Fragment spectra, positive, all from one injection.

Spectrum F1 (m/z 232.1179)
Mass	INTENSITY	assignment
204.934	0.06
176.938	0.18
148.060	0.71	C5H10NO4+ (C5H8O lost)
144.080	0.08
142.087	0.06	C7H12NO2+ (C3H6O3 lost)
130.050	1.00	C5H8NO3+
102.055	0.33	C4H8NO2+
97.884	0.04
91.928	0.05
86.097	0.38	C5H12N+
85.065	0.20	C5H9O+
84.960	0.10
84.045	0.39	C4H6NO+
72.081	0.48	C4H10N+
58.080	0.04
57.070	0.24	C4H9+
Assignment: C10H18NO5+; most likely C10H17NO5 as [M+H]+. No structure assigned. Likely class: Carboxylic acids and derivatives. It comes off at 94 s.
Ranked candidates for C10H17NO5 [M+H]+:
  32% CC(C)CC(=O)NC(CCC(=O)O)C(=O)O
  3% Glu-C5:0, CCCCC(=O)NC(CCC(=O)O)C(=O)O (in silico)
  65% none of these

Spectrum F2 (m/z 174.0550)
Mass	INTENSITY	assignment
174.055	0.70	C10H8NO2+ precursor
156.102	0.12
151.938	0.05
150.014	0.19
148.977	0.03
147.064	0.06
146.060	1.00	C9H8NO+ (CO lost)
144.966	0.03
132.004	0.03
126.956	0.03
122.019	0.11
Assignment: C10H8NO2+; most likely C10H7NO2 as [M+H]+. No structure assigned. It comes off at 65 s.
Ranked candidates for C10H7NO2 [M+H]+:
  38% 2-quinolinecarboxylic acid, O=C(O)c1ccc2ccccc2n1
  62% none of these

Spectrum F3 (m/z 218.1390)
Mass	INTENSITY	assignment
218.139	0.07	C10H20NO4+ precursor
201.008	0.13
196.003	0.07
195.045	0.16
194.983	0.07
194.943	0.22
176.972	0.28
172.133	1.00	C9H18NO2+ (CH2O2 lost)
154.123	0.73	C9H16NO+ (CH2O2 + H2O lost)
149.985	0.07
146.961	0.13
131.974	0.43
128.951	0.18
113.964	0.42
109.101	0.15	C8H13+
90.948	0.11
86.097	0.16	C5H12N+
72.081	0.36	C4H10N+
Assignment: The ion is C10H20NO4+. It comes off at 59 s.

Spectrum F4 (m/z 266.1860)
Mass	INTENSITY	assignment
266.187	0.37	C14H24N3O2+ precursor
249.160	0.04	C14H21N2O2+ (NH3 lost)
237.908	0.08
220.908	0.04
166.087	0.14	C9H12NO2+
120.081	0.17	C8H10N+
100.076	1.00	C5H10NO+
86.097	0.07	C5H12N+
84.960	0.04
74.060	0.04	C3H8NO+
72.081	0.98	C4H10N+
62.949	0.03
55.055	0.04
Assignment: Best formula C14H23N3O2 as [M+H]+; not identified further. It comes off at 98 s.

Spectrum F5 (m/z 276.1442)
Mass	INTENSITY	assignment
276.143	0.09	C12H22NO6+ precursor
259.107	0.06
230.139	1.00	C11H20NO4+ (CH2O2 lost)
159.092	0.09
144.102	0.41	C7H14NO2+
144.081	0.03
120.081	0.11	C8H10N+
116.107	0.12	C6H14NO+
98.096	0.60	C6H12N+
88.039	0.07	C3H6NO2+
86.097	0.08	C5H12N+
84.044	0.03
69.070	0.06	C5H9+
Assignment: C12H22NO6+; most likely C12H21NO6 as [M+H]+. No structure assigned. It comes off at 60 s.

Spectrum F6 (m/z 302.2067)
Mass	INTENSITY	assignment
171.114	0.27	C8H15N2O2+
143.118	1.00	C7H15N2O+
137.060	0.07	C8H9O2+
130.066	0.09	C9H8N+
86.097	0.53	C5H12N+
84.081	0.07	C5H10N+
72.081	0.62	C4H10N+
70.065	0.10	C4H8N+
Assignment: C14H28N3O4+; most likely C14H27N3O4 as [M+H]+. No structure assigned. It comes off at 112 s.
Ranked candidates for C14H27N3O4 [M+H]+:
  17% Ala-Val-Ile, CCC(C)C(NC(=O)C(NC(=O)C(C)N)C(C)C)C(=O)O
  12% Ala-Val-Leu, CC(C)CC(NC(=O)C(NC(=O)C(C)N)C(C)C)C(=O)O
  71% none of these

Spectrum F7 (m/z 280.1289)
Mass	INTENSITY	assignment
263.104	0.10
246.076	0.38
245.093	0.07	C13H13N2O3+ (H2O + NH3 lost)
221.092	0.39	C11H13N2O3+ (*C(N)C(=O)NC(Cc1ccccc1)C(=O)O)
217.097	0.08	C12H13N2O2+ (CH5NO2 lost)
200.071	1.00	C12H10NO2+ (CH8N2O2 lost)
177.102	0.31	C10H13N2O+
175.087	0.56	C10H11N2O+
166.087	0.25	C9H12NO2+ (*NC(Cc1ccccc1)C(=O)O)
136.076	0.08
120.081	0.83	C8H10N+ phenylalanine immonium
91.055	0.18	C7H7+ benzyl/tropylium
87.056	0.35	C3H7N2O+
86.097	0.24	C5H12N+
85.028	0.07
84.081	0.08	C5H10N+
72.081	0.10	C4H10N+
70.065	0.10	C4H8N+
Assignment: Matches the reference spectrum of asparaginyl-phenylalanine. Formula C13H17N3O4, ion [M+H]+, structure NC(=O)CC(N)C(=O)NC(Cc1ccccc1)C(=O)O. It comes off at 44 s.

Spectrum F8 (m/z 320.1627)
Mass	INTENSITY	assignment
188.071	0.05
171.113	0.15	C8H15N2O2+
150.058	0.30	C5H12NO2S+
143.118	1.00	C7H15N2O+
135.982	0.04
133.032	0.05	C5H9O2S+
104.053	0.14	C4H10NS+
86.096	0.43	C5H12N+
75.055	0.07	C2H7N2O+
70.065	0.07	C4H8N+
Assignment: C13H26N3O4S+; most likely C13H25N3O4S as [M+H]+. No structure assigned. It comes off at 107 s.
Ranked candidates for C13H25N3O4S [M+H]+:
  17% Gly-Ile-Met, CCC(C)C(NC(=O)CN)C(=O)NC(CCSC)C(=O)O
  83% none of these

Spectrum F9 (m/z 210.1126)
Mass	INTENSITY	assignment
210.112	1.00	C11H16NO3+ precursor
186.966	0.11
169.016	0.05
149.060	0.19	C9H9O2+ (C2H7NO lost)
110.060	0.07	C6H8NO+
105.034	0.05	C7H5O+
104.130	0.04
96.044	0.41	C5H6NO+
95.060	0.09
69.070	0.04	C5H9+
Assignment: The ion is C11H16NO3+. It comes off at 73 s.

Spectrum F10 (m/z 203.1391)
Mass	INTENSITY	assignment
203.139	0.04	C9H19N2O3+ precursor
180.018	0.05
163.002	0.06
162.007	0.66
157.134	0.16	C8H17N2O+ (CH2O2 lost)
143.997	0.17
138.055	0.07
134.013	0.05
132.102	0.76	C6H14NO2+ (C3H5NO lost)
131.974	0.05
126.055	0.18	C6H8NO2+ (C3H11NO lost)
120.981	0.07
112.112	0.05	C7H14N+ (C2H5NO3 lost)
102.970	0.15
86.097	1.00	C5H12N+
84.960	0.77
84.045	0.05	C4H6NO+
72.081	0.05	C4H10N+
Assignment: C9H19N2O3+; most likely C9H18N2O3 as [M+H]+. No structure assigned. It comes off at 60 s.
Ranked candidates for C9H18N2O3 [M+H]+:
  8% Ala-Ile, CCC(C)C(NC(=O)C(C)N)C(=O)O
  6% Ala-Leu, CC(C)CC(NC(=O)C(C)N)C(=O)O
  86% none of these

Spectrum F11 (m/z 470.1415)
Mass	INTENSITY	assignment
428.879	0.07
341.101	0.11
313.104	0.25
296.097	0.07
295.093	1.00
189.178	0.05
176.057	0.24	C7H6N5O+
120.045	0.09	C7H6NO+
108.132	0.05
52.972	0.04
Assignment: C20H20N7O7+; most likely C20H19N7O7 as [M+H]+. No structure assigned. It comes off at 95 s.
Ranked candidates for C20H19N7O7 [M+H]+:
  45% N=c1nc(O)c2nc(CN(C=O)c3ccc(C(=O)NC(CCC(=O)O)C(=O)O)cc3)cnc2[nH]1
  55% none of these

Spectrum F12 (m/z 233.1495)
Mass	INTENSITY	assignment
233.149	0.12	C10H21N2O4+ precursor
228.961	0.12
222.946	0.06
210.950	0.21
204.933	0.07
194.950	0.06
187.144	0.22	C9H19N2O2+ (CH2O2 lost)
186.112	0.08	C9H16NO3+ (CH5NO lost)
176.939	0.19
132.102	0.30	C6H14NO2+
130.050	0.06	C5H8NO3+
102.055	0.07	C4H8NO2+
86.096	0.37	C5H12N+
84.960	0.30
84.081	0.07	C5H10N+
81.070	0.10	C6H9+
74.060	1.00	C3H8NO+
72.081	0.09	C4H10N+
Assignment: C10H21N2O4+; most likely C10H20N2O4 as [M+H]+. No structure assigned. It comes off at 68 s.
Ranked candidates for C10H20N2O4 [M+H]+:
  17% Threonylleucine, CC(C)CC(NC(=O)C(N)C(C)O)C(=O)O
  8% Thr-Ile, CCC(C)C(NC(=O)C(N)C(C)O)C(=O)O
  75% none of these

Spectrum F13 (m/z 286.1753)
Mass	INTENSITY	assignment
282.028	0.07
239.867	0.06
225.268	0.06
190.800	0.05
143.118	0.35	C7H15N2O+
141.960	0.05
133.922	0.05
121.978	0.05
116.071	1.00	C5H10NO2+
86.097	0.41	C5H12N+
70.065	0.33	C4H8N+
Assignment: C13H24N3O4+; most likely C13H23N3O4 as [M+H]+. No structure assigned. Likely class: Carboxylic acids and derivatives. It comes off at 83 s.
Ranked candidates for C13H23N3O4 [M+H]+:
  51% Ala-Val-Pro, CC(N)C(=O)NC(C(=O)N1CCCC1C(=O)O)C(C)C
  4% Val-Ala-Pro, CC(NC(=O)C(N)C(C)C)C(=O)N1CCCC1C(=O)O
  4% CC(C)CC(N)C(=O)NCC(=O)N1CCCC1C(=O)O
  41% none of these

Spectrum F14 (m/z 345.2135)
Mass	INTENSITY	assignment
340.056	0.03
323.047	0.05
311.160	0.04
303.335	0.03
303.297	0.04
214.119	0.14	C9H16N3O3+
201.124	0.23	C9H17N2O3+
200.140	0.04	C9H18N3O2+
186.124	1.00	C8H16N3O2+
169.097	0.14	C8H13N2O2+
141.102	0.22	C7H13N2O+
132.102	0.06	C6H14NO2+
127.087	0.06	C6H11N2O+
116.071	0.06	C5H10NO2+
86.097	0.24	C5H12N+
72.081	0.63	C4H10N+
Assignment: C15H29N4O5+; most likely C15H28N4O5 as [M+H]+. No structure assigned. It comes off at 111 s.
Ranked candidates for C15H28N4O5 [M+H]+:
  11% Asn-Val-Ile, CCC(C)C(NC(=O)C(NC(=O)C(N)CC(N)=O)C(C)C)C(=O)O
  5% Asn-Val-Leu, CC(C)CC(NC(=O)C(NC(=O)C(N)CC(N)=O)C(C)C)C(=O)O
  84% none of these

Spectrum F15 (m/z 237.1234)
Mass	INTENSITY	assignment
237.124	0.08	C12H17N2O3+ precursor
213.923	0.23
201.923	0.06
192.102	0.38	C11H14NO2+ (CH3NO lost)
191.126	0.08
190.123	0.35
183.912	0.06
169.933	0.06
166.086	1.00	C9H12NO2+ (C3H5NO lost)
132.081	0.18	C9H10N+
120.081	0.98	C8H10N+
119.073	0.08
55.935	0.06
Assignment: C12H17N2O3+; most likely C12H16N2O3 as [M+H]+. No structure assigned. Likely class: Carboxylic acids and derivatives. It comes off at 48 s.

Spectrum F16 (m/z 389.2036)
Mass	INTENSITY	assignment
371.192	0.49	C16H27N4O6+ (H2O lost)
310.213	0.34
258.109	0.26	C10H16N3O5+
243.133	0.16	C11H19N2O4+
241.081	0.12
240.099	0.59	C10H14N3O4+
212.103	0.56	C9H14N3O3+
197.129	0.13	C10H17N2O2+
195.077	0.26	C9H11N2O3+
132.102	0.96	C6H14NO2+
130.086	0.15	C6H12NO2+
129.066	0.45	C5H9N2O2+
102.055	0.46	C4H8NO2+
86.097	1.00	C5H12N+
84.081	0.16	C5H10N+
84.045	0.77	C4H6NO+
83.061	0.23	C4H7N2+
72.081	0.14	C4H10N+
Assignment: C16H29N4O7+; most likely C16H28N4O7 as [M+H]+. No structure assigned. It comes off at 50 s.
Ranked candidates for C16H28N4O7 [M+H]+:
  34% Gln-Glu-Leu, CC(C)CC(NC(=O)C(CCC(=O)O)NC(=O)C(N)CCC(N)=O)C(=O)O
  9% Gln-Glu-Ile, CCC(C)C(NC(=O)C(CCC(=O)O)NC(=O)C(N)CCC(N)=O)C(=O)O
  8% Glu-Gln-Leu, CC(C)CC(NC(=O)C(CCC(N)=O)NC(=O)C(N)CCC(=O)O)C(=O)O
  49% none of these

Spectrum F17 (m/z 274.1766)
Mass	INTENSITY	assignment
250.939	0.37
232.928	0.47
222.945	0.06
204.933	0.09
203.140	0.19	C9H19N2O3+ (C3H5NO lost)
187.108	0.06	C8H15N2O3+ (C4H9NO lost)
176.939	0.17
171.113	0.31	C8H15N2O2+
159.028	0.06
157.134	0.07	C8H17N2O+
143.082	0.66	C6H11N2O2+
132.102	0.47	C6H14NO2+
129.103	0.46	C6H13N2O+
115.087	1.00	C5H11N2O+
86.097	0.84	C5H12N+
84.960	0.11
84.081	0.22	C5H10N+
72.081	0.41	C4H10N+
Assignment: C12H24N3O4+; most likely C12H23N3O4 as [M+H]+. No structure assigned. It comes off at 46 s.

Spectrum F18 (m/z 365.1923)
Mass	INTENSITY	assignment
329.170	0.03
281.149	0.30	C14H21N2O4+ (CH8O4 lost)
245.150	0.64	C11H21N2O4+
235.145	0.03
227.139	0.04
203.139	0.45	C9H19N2O3+
199.144	0.12	C10H19N2O2+
188.091	0.08	C8H14NO4+
174.113	0.03
157.134	0.08	C8H17N2O+
132.102	0.49	C6H14NO2+
128.107	0.16	C7H14NO+
122.060	0.09	C7H8NO+
97.028	0.03
86.096	0.34	C5H12N+
86.060	1.00	C4H8NO+
85.028	0.08	C4H5O2+
58.066	0.12	C3H8N+
Assignment: C15H29N2O8+; most likely C15H28N2O8 as [M+H]+. No structure assigned. It comes off at 63 s.

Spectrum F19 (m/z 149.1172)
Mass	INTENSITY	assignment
132.004	0.09
130.966	0.20
125.961	0.28
122.019	0.49
107.950	0.15
105.033	0.08
99.003	0.17
97.008	0.05
89.940	0.08
84.045	0.04
73.065	1.00	C4H9O+ (C3H8O2 lost)
72.045	0.03
71.930	0.05
59.050	0.84	C3H7O+ (C4H10O2 lost)
Assignment: C7H17O3+; most likely C7H16O3 as [M+H]+. No structure assigned. It comes off at 80 s.

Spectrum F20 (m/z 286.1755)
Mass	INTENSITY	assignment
268.174	0.10
267.170	0.25
249.158	0.16
171.113	0.03
143.118	0.38	C7H15N2O+
134.097	0.03
116.071	1.00	C5H10NO2+
91.929	0.04
86.096	0.32	C5H12N+
84.081	0.04	C5H10N+
70.065	0.20	C4H8N+
Assignment: C13H24N3O4+; most likely C13H23N3O4 as [M+H]+. No structure assigned. It comes off at 113 s.
Ranked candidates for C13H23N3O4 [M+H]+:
  46% Gly-Ile-Pro, CCC(C)C(NC(=O)CN)C(=O)N1CCCC1C(=O)O
  4% Gly-Leu-Pro, CC(C)CC(NC(=O)CN)C(=O)N1CCCC1C(=O)O
  50% none of these

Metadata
Organism or sample type: Rattus norvegicus
MS platform: maXis
Method: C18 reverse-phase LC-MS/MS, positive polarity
Material: feces
Project: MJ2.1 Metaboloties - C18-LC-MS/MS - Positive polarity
